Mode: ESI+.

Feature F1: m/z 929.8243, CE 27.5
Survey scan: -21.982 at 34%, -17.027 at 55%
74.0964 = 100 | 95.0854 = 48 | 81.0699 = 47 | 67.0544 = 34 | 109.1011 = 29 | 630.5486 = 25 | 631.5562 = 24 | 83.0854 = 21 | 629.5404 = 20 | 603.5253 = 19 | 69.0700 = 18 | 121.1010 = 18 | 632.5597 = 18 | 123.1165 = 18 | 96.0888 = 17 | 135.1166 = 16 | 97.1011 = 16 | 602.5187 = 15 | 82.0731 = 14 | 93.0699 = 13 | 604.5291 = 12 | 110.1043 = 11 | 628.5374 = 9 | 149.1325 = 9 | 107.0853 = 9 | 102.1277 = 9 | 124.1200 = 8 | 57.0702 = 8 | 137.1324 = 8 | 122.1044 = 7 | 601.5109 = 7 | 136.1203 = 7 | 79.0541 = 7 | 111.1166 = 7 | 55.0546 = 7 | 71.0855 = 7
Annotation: Composition C58H109N2O6+; not identified further. Another ion of the same compound would help confirm this. RT = 24.2 min.
Peaks:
- 632.5597 = C40H74NO4+
- 604.5291 = C38H70NO4+
- 149.1325 = C11H17+
- 137.1324 = C10H17+
- 135.1166 = C10H15+
- 123.1165 = C9H15+
- 121.1010 = C9H13+
- 111.1166 = C8H15+
- 109.1011 = C8H13+
- 107.0853 = C8H11+
- 102.1277 = C6H16N+
- 97.1011 = C7H13+
- 95.0854 = C7H11+
- 93.0699 = C7H9+
- 83.0854 = C6H11+
- 81.0699 = C6H9+
- 79.0541 = C6H7+
- 74.0964 = C4H12N+
- 71.0855 = C5H11+
- 69.0700 = C5H9+
- 67.0544 = C5H7+
- 57.0702 = C4H9+
- 55.0546 = C4H7+

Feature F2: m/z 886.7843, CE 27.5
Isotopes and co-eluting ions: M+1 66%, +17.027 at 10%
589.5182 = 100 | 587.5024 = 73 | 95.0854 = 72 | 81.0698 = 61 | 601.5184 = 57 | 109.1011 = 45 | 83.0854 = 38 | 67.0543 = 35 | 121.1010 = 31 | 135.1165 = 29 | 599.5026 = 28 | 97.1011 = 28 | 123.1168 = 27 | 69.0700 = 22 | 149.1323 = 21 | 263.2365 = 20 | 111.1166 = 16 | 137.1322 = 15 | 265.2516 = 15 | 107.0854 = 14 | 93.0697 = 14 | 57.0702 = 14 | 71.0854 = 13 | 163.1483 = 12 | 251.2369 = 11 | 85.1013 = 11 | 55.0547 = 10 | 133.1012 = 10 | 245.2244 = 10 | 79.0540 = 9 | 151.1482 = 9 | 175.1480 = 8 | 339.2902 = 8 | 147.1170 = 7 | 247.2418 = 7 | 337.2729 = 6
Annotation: Level 3: TG 53:4 | C56H100O6 | [M+NH4]+. RT = 24.1 min.
Peaks:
- 601.5184 = C39H69O4+
- 599.5026 = C39H67O4+
- 589.5182 = C38H69O4+
- 587.5024 = C38H67O4+
- 337.2729 = C21H37O3+
- 265.2516 = C18H33O+
- 263.2365 = C18H31O+
- 251.2369 = C17H31O+
- 247.2418 = C18H31+
- 175.1480 = C13H19+
- 163.1483 = C12H19+
- 151.1482 = C11H19+
- 149.1323 = C11H17+
- 147.1170 = C11H15+
- 137.1322 = C10H17+
- 135.1165 = C10H15+
- 133.1012 = C10H13+
- 123.1168 = C9H15+
- 121.1010 = C9H13+
- 111.1166 = C8H15+
- 109.1011 = C8H13+
- 107.0854 = C8H11+
- 97.1011 = C7H13+
- 95.0854 = C7H11+
- 93.0697 = C7H9+
- 85.1013 = C6H13+
- 83.0854 = C6H11+
- 81.0698 = C6H9+
- 79.0540 = C6H7+
- 71.0854 = C5H11+
- 69.0700 = C5H9+
- 67.0543 = C5H7+
- 57.0702 = C4H9+
- 55.0547 = C4H7+

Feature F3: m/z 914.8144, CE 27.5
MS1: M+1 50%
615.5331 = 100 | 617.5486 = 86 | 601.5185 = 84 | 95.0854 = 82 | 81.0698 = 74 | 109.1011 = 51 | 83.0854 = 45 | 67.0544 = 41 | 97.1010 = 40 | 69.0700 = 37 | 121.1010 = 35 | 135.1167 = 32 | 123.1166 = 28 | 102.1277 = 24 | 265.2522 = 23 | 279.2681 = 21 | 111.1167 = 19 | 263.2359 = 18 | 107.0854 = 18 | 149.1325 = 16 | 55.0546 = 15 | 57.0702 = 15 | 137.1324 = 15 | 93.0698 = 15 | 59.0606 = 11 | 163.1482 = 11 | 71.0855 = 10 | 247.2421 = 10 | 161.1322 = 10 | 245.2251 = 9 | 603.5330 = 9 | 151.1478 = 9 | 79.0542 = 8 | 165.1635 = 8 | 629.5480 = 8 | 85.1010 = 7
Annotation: Composition C58H108NO6+; not identified further. Class: Glycerolipids. RT = 24.3 min.
Peaks:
- 629.5480 = C41H73O4+
- 617.5486 = C40H73O4+
- 615.5331 = C40H71O4+
- 603.5330 = C39H71O4+
- 601.5185 = C39H69O4+
- 279.2681 = C19H35O+
- 265.2522 = C18H33O+
- 263.2359 = C18H31O+
- 247.2421 = C18H31+
- 245.2251 = C18H29+
- 165.1635 = C12H21+
- 163.1482 = C12H19+
- 161.1322 = C12H17+
- 151.1478 = C11H19+
- 149.1325 = C11H17+
- 137.1324 = C10H17+
- 135.1167 = C10H15+
- 123.1166 = C9H15+
- 121.1010 = C9H13+
- 111.1167 = C8H15+
- 109.1011 = C8H13+
- 107.0854 = C8H11+
- 97.1010 = C7H13+
- 95.0854 = C7H11+
- 93.0698 = C7H9+
- 85.1010 = C6H13+
- 83.0854 = C6H11+
- 81.0698 = C6H9+
- 79.0542 = C6H7+
- 71.0855 = C5H11+
- 69.0700 = C5H9+
- 67.0544 = C5H7+
- 57.0702 = C4H9+
- 55.0546 = C4H7+

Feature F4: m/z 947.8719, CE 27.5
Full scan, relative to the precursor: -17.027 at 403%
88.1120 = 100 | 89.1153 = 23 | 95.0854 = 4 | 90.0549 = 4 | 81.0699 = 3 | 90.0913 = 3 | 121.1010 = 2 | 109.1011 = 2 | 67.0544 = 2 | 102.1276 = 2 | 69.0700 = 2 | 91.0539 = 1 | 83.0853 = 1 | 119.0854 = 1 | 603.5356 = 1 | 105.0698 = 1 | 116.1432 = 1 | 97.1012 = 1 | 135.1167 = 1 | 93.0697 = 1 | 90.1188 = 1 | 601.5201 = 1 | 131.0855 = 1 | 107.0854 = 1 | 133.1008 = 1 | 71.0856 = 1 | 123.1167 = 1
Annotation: Not annotated. RT = 24.2 min

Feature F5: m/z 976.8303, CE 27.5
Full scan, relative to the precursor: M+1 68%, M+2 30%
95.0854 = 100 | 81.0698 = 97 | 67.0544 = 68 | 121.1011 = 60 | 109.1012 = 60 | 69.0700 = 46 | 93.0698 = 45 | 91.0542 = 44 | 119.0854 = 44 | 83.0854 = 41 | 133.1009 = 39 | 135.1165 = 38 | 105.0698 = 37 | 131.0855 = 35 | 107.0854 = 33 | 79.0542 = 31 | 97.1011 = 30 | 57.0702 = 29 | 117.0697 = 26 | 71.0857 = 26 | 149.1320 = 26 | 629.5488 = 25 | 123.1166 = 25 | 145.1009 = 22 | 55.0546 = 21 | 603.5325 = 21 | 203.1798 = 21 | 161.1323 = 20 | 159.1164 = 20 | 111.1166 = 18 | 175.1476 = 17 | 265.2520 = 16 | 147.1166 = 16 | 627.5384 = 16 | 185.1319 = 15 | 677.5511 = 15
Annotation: Level 3: TG 60:8 | C63H106O6 | [M+NH4]+. RT = 24.2 min.
Peaks:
- 677.5511 = C45H73O4+
- 629.5488 = C41H73O4+
- 627.5384 = C44H69NO+•
- 603.5325 = C39H71O4+
- 265.2520 = C18H33O+
- 203.1798 = C15H23+
- 185.1319 = C14H17+
- 175.1476 = C13H19+
- 161.1323 = C12H17+
- 159.1164 = C12H15+
- 149.1320 = C11H17+
- 147.1166 = C11H15+
- 145.1009 = C11H13+
- 135.1165 = C10H15+
- 133.1009 = C10H13+
- 131.0855 = C10H11+
- 123.1166 = C9H15+
- 121.1011 = C9H13+
- 119.0854 = C9H11+
- 117.0697 = C9H9+
- 111.1166 = C8H15+
- 109.1012 = C8H13+
- 107.0854 = C8H11+
- 105.0698 = C8H9+
- 97.1011 = C7H13+
- 95.0854 = C7H11+
- 93.0698 = C7H9+
- 91.0542 = C7H7+
- 83.0854 = C6H11+
- 81.0698 = C6H9+
- 79.0542 = C6H7+
- 71.0857 = C5H11+
- 69.0700 = C5H9+
- 67.0544 = C5H7+
- 57.0702 = C4H9+
- 55.0546 = C4H7+

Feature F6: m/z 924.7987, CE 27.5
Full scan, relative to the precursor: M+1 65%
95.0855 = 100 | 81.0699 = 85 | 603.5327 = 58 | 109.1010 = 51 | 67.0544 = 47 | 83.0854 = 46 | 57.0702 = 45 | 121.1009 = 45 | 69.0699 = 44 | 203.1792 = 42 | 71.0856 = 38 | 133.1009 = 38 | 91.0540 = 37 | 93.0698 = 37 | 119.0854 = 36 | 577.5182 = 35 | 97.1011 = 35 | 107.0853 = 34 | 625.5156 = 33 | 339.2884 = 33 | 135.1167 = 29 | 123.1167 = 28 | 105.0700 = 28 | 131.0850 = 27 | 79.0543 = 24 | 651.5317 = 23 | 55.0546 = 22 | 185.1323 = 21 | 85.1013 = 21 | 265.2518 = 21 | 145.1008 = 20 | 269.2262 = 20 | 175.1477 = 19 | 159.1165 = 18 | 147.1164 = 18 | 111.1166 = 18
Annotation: Lipid: TG 56:6 (C59H102O6, [M+NH4]+). RT = 24.2 min.
Peaks:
- 651.5317 = C43H71O4+
- 603.5327 = C39H71O4+
- 577.5182 = C37H69O4+
- 339.2884 = C21H39O3+
- 269.2262 = C20H29+
- 265.2518 = C18H33O+
- 203.1792 = C15H23+
- 185.1323 = C14H17+
- 175.1477 = C13H19+
- 159.1165 = C12H15+
- 147.1164 = C11H15+
- 145.1008 = C11H13+
- 135.1167 = C10H15+
- 133.1009 = C10H13+
- 131.0850 = C10H11+
- 123.1167 = C9H15+
- 121.1009 = C9H13+
- 119.0854 = C9H11+
- 111.1166 = C8H15+
- 109.1010 = C8H13+
- 107.0853 = C8H11+
- 105.0700 = C8H9+
- 97.1011 = C7H13+
- 95.0855 = C7H11+
- 93.0698 = C7H9+
- 91.0540 = C7H7+
- 85.1013 = C6H13+
- 83.0854 = C6H11+
- 81.0699 = C6H9+
- 79.0543 = C6H7+
- 71.0856 = C5H11+
- 69.0699 = C5H9+
- 67.0544 = C5H7+
- 57.0702 = C4H9+
- 55.0546 = C4H7+

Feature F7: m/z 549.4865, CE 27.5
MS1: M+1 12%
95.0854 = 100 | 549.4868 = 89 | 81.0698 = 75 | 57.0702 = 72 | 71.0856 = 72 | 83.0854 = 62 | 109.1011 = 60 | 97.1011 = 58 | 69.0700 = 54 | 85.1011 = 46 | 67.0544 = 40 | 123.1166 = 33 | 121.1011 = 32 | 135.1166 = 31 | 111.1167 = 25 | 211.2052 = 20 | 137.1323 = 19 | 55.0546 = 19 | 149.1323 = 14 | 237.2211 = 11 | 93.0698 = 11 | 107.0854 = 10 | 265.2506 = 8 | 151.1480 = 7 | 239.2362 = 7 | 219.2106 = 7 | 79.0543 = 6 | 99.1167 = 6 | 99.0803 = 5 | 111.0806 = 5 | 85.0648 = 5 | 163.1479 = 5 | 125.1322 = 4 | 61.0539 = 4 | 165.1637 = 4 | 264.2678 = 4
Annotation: Composition C35H65O4+; not identified further. Class: Glycerolipids. RT = 24.1 min.
Peaks:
- 549.4868 = C35H65O4+ precursor
- 239.2362 = C16H31O+
- 237.2211 = C16H29O+
- 219.2106 = C16H27+
- 211.2052 = C14H27O+
- 163.1479 = C12H19+
- 151.1480 = C11H19+
- 149.1323 = C11H17+
- 137.1323 = C10H17+
- 135.1166 = C10H15+
- 125.1322 = C9H17+
- 123.1166 = C9H15+
- 121.1011 = C9H13+
- 111.1167 = C8H15+
- 111.0806 = C7H11O+
- 109.1011 = C8H13+
- 107.0854 = C8H11+
- 99.1167 = C7H15+
- 99.0803 = C6H11O+
- 97.1011 = C7H13+
- 95.0854 = C7H11+
- 93.0698 = C7H9+
- 85.1011 = C6H13+
- 85.0648 = C5H9O+
- 83.0854 = C6H11+
- 81.0698 = C6H9+
- 79.0543 = C6H7+
- 71.0856 = C5H11+
- 69.0700 = C5H9+
- 67.0544 = C5H7+
- 57.0702 = C4H9+
- 55.0546 = C4H7+

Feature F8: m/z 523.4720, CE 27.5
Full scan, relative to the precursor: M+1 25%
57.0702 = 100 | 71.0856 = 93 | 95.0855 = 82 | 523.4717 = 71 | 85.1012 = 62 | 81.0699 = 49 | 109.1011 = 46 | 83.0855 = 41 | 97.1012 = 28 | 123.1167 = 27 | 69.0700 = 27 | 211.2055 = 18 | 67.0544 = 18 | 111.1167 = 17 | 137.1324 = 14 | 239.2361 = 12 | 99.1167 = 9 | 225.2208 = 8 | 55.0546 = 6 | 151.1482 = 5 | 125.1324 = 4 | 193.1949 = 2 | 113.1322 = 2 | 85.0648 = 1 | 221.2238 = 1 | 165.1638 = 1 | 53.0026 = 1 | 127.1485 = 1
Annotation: Composition C33H63O4+; not identified further. Class: Glycerolipids. RT = 24.2 min.
Peaks:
- 523.4717 = C33H63O4+ precursor
- 239.2361 = C16H31O+
- 225.2208 = C15H29O+
- 211.2055 = C14H27O+
- 151.1482 = C11H19+
- 137.1324 = C10H17+
- 125.1324 = C9H17+
- 123.1167 = C9H15+
- 111.1167 = C8H15+
- 109.1011 = C8H13+
- 99.1167 = C7H15+
- 97.1012 = C7H13+
- 95.0855 = C7H11+
- 85.1012 = C6H13+
- 83.0855 = C6H11+
- 81.0699 = C6H9+
- 71.0856 = C5H11+
- 69.0700 = C5H9+
- 67.0544 = C5H7+
- 57.0702 = C4H9+
- 55.0546 = C4H7+

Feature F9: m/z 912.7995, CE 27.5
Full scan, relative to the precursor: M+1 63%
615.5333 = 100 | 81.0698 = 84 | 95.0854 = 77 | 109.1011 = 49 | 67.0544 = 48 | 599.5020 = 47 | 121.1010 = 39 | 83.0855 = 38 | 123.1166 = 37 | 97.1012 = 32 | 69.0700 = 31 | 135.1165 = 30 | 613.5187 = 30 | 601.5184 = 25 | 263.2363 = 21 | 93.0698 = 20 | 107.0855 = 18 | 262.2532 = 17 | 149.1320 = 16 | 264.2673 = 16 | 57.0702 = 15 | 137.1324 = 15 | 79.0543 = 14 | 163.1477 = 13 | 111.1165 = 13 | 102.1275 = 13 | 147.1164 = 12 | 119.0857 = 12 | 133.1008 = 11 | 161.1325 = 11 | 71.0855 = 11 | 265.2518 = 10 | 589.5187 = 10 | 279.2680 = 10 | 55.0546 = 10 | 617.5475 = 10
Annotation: Composition C58H106NO6+; not identified further. Class: Glycerolipids. RT = 24.1 min.
Peaks:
- 617.5475 = C40H73O4+
- 615.5333 = C40H71O4+
- 613.5187 = C40H69O4+
- 601.5184 = C39H69O4+
- 599.5020 = C39H67O4+
- 589.5187 = C38H69O4+
- 279.2680 = C19H35O+
- 265.2518 = C18H33O+
- 264.2673 = C18H34N+
- 263.2363 = C18H31O+
- 262.2532 = C18H32N+
- 163.1477 = C12H19+
- 161.1325 = C12H17+
- 149.1320 = C11H17+
- 147.1164 = C11H15+
- 137.1324 = C10H17+
- 135.1165 = C10H15+
- 133.1008 = C10H13+
- 123.1166 = C9H15+
- 121.1010 = C9H13+
- 119.0857 = C9H11+
- 111.1165 = C8H15+
- 109.1011 = C8H13+
- 107.0855 = C8H11+
- 97.1012 = C7H13+
- 95.0854 = C7H11+
- 93.0698 = C7H9+
- 83.0855 = C6H11+
- 81.0698 = C6H9+
- 79.0543 = C6H7+
- 71.0855 = C5H11+
- 69.0700 = C5H9+
- 67.0544 = C5H7+
- 57.0702 = C4H9+
- 55.0546 = C4H7+

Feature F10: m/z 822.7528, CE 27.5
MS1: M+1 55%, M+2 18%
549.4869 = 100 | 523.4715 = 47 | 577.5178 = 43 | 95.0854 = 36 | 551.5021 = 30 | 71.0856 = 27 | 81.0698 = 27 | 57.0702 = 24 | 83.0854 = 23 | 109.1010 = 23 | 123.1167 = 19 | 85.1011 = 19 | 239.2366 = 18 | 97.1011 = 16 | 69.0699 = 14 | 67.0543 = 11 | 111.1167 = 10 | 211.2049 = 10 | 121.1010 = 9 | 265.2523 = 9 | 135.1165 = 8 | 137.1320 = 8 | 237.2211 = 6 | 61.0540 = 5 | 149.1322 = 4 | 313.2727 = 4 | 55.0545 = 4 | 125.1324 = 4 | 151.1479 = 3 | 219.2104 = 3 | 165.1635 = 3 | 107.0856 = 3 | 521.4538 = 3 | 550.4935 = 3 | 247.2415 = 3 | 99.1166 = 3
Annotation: Level 3: TG 48:1 | C51H96O6 | [M+NH4]+. Sum composition; the individual chains are not resolved. RT = 24.3 min.
Peaks:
- 577.5178 = C37H69O4+
- 551.5021 = C35H67O4+
- 549.4869 = C35H65O4+
- 523.4715 = C33H63O4+
- 313.2727 = C19H37O3+
- 265.2523 = C18H33O+
- 239.2366 = C16H31O+
- 237.2211 = C16H29O+
- 211.2049 = C14H27O+
- 149.1322 = C11H17+
- 137.1320 = C10H17+
- 135.1165 = C10H15+
- 123.1167 = C9H15+
- 121.1010 = C9H13+
- 111.1167 = C8H15+
- 109.1010 = C8H13+
- 97.1011 = C7H13+
- 95.0854 = C7H11+
- 85.1011 = C6H13+
- 83.0854 = C6H11+
- 81.0698 = C6H9+
- 71.0856 = C5H11+
- 69.0699 = C5H9+
- 67.0543 = C5H7+
- 57.0702 = C4H9+

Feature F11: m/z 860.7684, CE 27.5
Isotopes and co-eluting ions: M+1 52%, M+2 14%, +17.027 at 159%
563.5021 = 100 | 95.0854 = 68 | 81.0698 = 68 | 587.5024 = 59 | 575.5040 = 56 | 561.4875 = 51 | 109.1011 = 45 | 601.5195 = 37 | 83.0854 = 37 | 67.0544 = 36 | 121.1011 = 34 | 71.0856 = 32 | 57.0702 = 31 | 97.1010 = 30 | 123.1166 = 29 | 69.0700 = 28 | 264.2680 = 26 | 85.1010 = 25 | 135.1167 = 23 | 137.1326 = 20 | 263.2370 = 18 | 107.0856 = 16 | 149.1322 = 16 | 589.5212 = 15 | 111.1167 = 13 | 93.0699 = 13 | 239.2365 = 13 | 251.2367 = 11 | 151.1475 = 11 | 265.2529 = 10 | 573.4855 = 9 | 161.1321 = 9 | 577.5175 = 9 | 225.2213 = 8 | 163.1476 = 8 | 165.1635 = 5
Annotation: Composition C54H102NO6+; not identified further. Class: Glycerolipids. RT = 24.2 min.
Peaks:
- 601.5195 = C39H69O4+
- 587.5024 = C38H67O4+
- 577.5175 = C37H69O4+
- 575.5040 = C37H67O4+
- 573.4855 = C37H65O4+
- 563.5021 = C36H67O4+
- 561.4875 = C36H65O4+
- 265.2529 = C18H33O+
- 264.2680 = C18H34N+
- 263.2370 = C18H31O+
- 251.2367 = C17H31O+
- 239.2365 = C16H31O+
- 225.2213 = C15H29O+
- 165.1635 = C12H21+
- 163.1476 = C12H19+
- 161.1321 = C12H17+
- 151.1475 = C11H19+
- 149.1322 = C11H17+
- 137.1326 = C10H17+
- 135.1167 = C10H15+
- 123.1166 = C9H15+
- 121.1011 = C9H13+
- 111.1167 = C8H15+
- 109.1011 = C8H13+
- 107.0856 = C8H11+
- 97.1010 = C7H13+
- 95.0854 = C7H11+
- 93.0699 = C7H9+
- 85.1010 = C6H13+
- 83.0854 = C6H11+
- 81.0698 = C6H9+
- 71.0856 = C5H11+
- 69.0700 = C5H9+
- 67.0544 = C5H7+
- 57.0702 = C4H9+

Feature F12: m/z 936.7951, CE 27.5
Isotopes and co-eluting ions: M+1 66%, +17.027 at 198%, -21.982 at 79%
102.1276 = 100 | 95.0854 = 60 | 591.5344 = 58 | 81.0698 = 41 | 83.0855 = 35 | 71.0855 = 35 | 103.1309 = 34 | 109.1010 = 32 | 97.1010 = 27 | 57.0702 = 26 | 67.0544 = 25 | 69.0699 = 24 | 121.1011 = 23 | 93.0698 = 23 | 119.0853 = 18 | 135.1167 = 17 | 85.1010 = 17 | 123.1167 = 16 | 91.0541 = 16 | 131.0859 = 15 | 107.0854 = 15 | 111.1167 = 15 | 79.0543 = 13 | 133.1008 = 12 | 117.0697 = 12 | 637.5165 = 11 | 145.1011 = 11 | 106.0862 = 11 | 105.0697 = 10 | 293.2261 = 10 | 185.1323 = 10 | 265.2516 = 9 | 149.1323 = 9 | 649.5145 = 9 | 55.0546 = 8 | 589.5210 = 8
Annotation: Composition C60H106NO6+; not identified further. Class: Glycerolipids. RT = 24.2 min.
Peaks:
- 637.5165 = C42H69O4+
- 591.5344 = C38H71O4+
- 293.2261 = C22H29+
- 265.2516 = C18H33O+
- 185.1323 = C14H17+
- 149.1323 = C11H17+
- 145.1011 = C11H13+
- 135.1167 = C10H15+
- 133.1008 = C10H13+
- 131.0859 = C10H11+
- 123.1167 = C9H15+
- 121.1011 = C9H13+
- 119.0853 = C9H11+
- 117.0697 = C9H9+
- 111.1167 = C8H15+
- 109.1010 = C8H13+
- 107.0854 = C8H11+
- 105.0697 = C8H9+
- 97.1010 = C7H13+
- 95.0854 = C7H11+
- 93.0698 = C7H9+
- 91.0541 = C7H7+
- 85.1010 = C6H13+
- 83.0855 = C6H11+
- 81.0698 = C6H9+
- 79.0543 = C6H7+
- 71.0855 = C5H11+
- 69.0699 = C5H9+
- 67.0544 = C5H7+
- 57.0702 = C4H9+
- 55.0546 = C4H7+

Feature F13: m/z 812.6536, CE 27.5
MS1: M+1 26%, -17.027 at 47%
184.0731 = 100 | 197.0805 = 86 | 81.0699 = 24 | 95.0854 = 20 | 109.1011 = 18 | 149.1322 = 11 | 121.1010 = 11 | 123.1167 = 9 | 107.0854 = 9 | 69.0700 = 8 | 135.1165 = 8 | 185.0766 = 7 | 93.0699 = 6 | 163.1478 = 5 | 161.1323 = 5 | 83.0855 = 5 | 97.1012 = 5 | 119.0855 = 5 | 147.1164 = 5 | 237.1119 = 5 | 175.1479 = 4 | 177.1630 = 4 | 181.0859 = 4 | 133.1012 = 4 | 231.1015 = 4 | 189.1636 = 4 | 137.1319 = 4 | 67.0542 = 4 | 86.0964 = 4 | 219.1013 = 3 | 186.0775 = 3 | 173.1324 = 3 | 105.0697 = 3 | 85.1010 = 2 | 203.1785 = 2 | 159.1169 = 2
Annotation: The ion is best explained as C47H91NO7P+. RT = 24.1 min.
Peaks:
- 237.1119 = C13H17O4+
- 197.0805 = C10H13O4+
- 181.0859 = C10H13O3+
- 177.1630 = C13H21+
- 175.1479 = C13H19+
- 163.1478 = C12H19+
- 161.1323 = C12H17+
- 149.1322 = C11H17+
- 147.1164 = C11H15+
- 135.1165 = C10H15+
- 133.1012 = C10H13+
- 123.1167 = C9H15+
- 121.1010 = C9H13+
- 119.0855 = C9H11+
- 109.1011 = C8H13+
- 107.0854 = C8H11+
- 97.1012 = C7H13+
- 95.0854 = C7H11+
- 93.0699 = C7H9+
- 83.0855 = C6H11+
- 81.0699 = C6H9+
- 69.0700 = C5H9+

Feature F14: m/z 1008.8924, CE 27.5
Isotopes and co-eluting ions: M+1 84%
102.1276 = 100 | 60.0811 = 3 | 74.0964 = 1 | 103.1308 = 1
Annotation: Composition C65H118NO6+; not identified further. Class: Glycerolipids. RT = 24.1 min

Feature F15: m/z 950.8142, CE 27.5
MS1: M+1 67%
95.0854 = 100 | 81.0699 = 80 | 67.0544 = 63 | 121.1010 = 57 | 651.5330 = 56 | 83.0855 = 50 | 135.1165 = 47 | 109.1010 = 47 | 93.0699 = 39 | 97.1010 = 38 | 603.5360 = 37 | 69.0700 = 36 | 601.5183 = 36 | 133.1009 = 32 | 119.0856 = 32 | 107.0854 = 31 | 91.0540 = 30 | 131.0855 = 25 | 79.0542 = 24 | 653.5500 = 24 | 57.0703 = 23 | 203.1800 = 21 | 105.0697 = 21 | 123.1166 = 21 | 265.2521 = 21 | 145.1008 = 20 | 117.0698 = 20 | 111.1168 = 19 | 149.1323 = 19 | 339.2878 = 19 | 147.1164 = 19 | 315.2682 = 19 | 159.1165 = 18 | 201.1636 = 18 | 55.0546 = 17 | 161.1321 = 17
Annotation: Composition C61H108NO6+; not identified further. Class: Glycerolipids. RT = 24.1 min.
Peaks:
- 653.5500 = C43H73O4+
- 651.5330 = C43H71O4+
- 601.5183 = C39H69O4+
- 339.2878 = C21H39O3+
- 315.2682 = C22H35O+
- 265.2521 = C18H33O+
- 203.1800 = C15H23+
- 201.1636 = C15H21+
- 161.1321 = C12H17+
- 159.1165 = C12H15+
- 149.1323 = C11H17+
- 147.1164 = C11H15+
- 145.1008 = C11H13+
- 135.1165 = C10H15+
- 133.1009 = C10H13+
- 131.0855 = C10H11+
- 123.1166 = C9H15+
- 121.1010 = C9H13+
- 119.0856 = C9H11+
- 117.0698 = C9H9+
- 111.1168 = C8H15+
- 109.1010 = C8H13+
- 107.0854 = C8H11+
- 105.0697 = C8H9+
- 97.1010 = C7H13+
- 95.0854 = C7H11+
- 93.0699 = C7H9+
- 91.0540 = C7H7+
- 83.0855 = C6H11+
- 81.0699 = C6H9+
- 79.0542 = C6H7+
- 69.0700 = C5H9+
- 67.0544 = C5H7+
- 57.0703 = C4H9+
- 55.0546 = C4H7+

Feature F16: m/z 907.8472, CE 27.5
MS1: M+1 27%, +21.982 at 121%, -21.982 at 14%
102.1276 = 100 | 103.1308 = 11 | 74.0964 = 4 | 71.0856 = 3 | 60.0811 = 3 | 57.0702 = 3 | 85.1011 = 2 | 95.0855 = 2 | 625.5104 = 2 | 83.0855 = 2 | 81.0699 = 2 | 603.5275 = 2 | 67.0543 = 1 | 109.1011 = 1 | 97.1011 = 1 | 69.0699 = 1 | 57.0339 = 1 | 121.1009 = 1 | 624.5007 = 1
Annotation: No confident match or formula. RT = 24.2 min

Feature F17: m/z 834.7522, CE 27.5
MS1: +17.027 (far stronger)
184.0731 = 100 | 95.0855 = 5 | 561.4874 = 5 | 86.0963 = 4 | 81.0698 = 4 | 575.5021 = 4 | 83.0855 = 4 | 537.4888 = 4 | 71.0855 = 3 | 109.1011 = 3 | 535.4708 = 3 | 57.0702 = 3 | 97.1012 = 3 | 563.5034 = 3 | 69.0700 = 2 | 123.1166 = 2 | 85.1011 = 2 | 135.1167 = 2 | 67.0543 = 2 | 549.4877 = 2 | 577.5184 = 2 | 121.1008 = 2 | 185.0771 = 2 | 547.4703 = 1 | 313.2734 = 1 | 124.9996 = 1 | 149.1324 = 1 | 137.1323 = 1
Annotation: Unassigned. RT = 24.3 min

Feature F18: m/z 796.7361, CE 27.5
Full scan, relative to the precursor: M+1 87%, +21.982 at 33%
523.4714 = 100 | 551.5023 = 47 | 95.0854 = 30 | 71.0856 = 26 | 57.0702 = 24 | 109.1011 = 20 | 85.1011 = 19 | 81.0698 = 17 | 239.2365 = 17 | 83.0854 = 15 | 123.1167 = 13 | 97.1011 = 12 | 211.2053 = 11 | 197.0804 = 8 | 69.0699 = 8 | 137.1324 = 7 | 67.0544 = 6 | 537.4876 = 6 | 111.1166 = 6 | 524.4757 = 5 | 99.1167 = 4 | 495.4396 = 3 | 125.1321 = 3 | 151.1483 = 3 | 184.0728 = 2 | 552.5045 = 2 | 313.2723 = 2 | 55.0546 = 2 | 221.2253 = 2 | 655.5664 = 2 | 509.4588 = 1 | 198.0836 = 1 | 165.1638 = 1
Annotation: Level 3: TG 46:0 | C49H94O6 | [M+NH4]+. RT = 24.2 min.
Peaks:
- 551.5023 = C35H67O4+
- 537.4876 = C34H65O4+
- 523.4714 = C33H63O4+
- 239.2365 = C16H31O+
- 211.2053 = C14H27O+
- 197.0804 = C10H13O4+
- 137.1324 = C10H17+
- 123.1167 = C9H15+
- 111.1166 = C8H15+
- 109.1011 = C8H13+
- 99.1167 = C7H15+
- 97.1011 = C7H13+
- 95.0854 = C7H11+
- 85.1011 = C6H13+
- 83.0854 = C6H11+
- 81.0698 = C6H9+
- 71.0856 = C5H11+
- 69.0699 = C5H9+
- 67.0544 = C5H7+
- 57.0702 = C4H9+

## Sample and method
MS platform: Thermo Q Exactive Orbitrap
This injection: run type: pooled QC; method: positive mode; chromatography: Reversed phase; Imtakt Cadenza CD-C18 (150 x 2.1mm, 3um); genotype: CHCHD10 S55L Het; sample source: Heart; treatment: High Fat Diet
Project: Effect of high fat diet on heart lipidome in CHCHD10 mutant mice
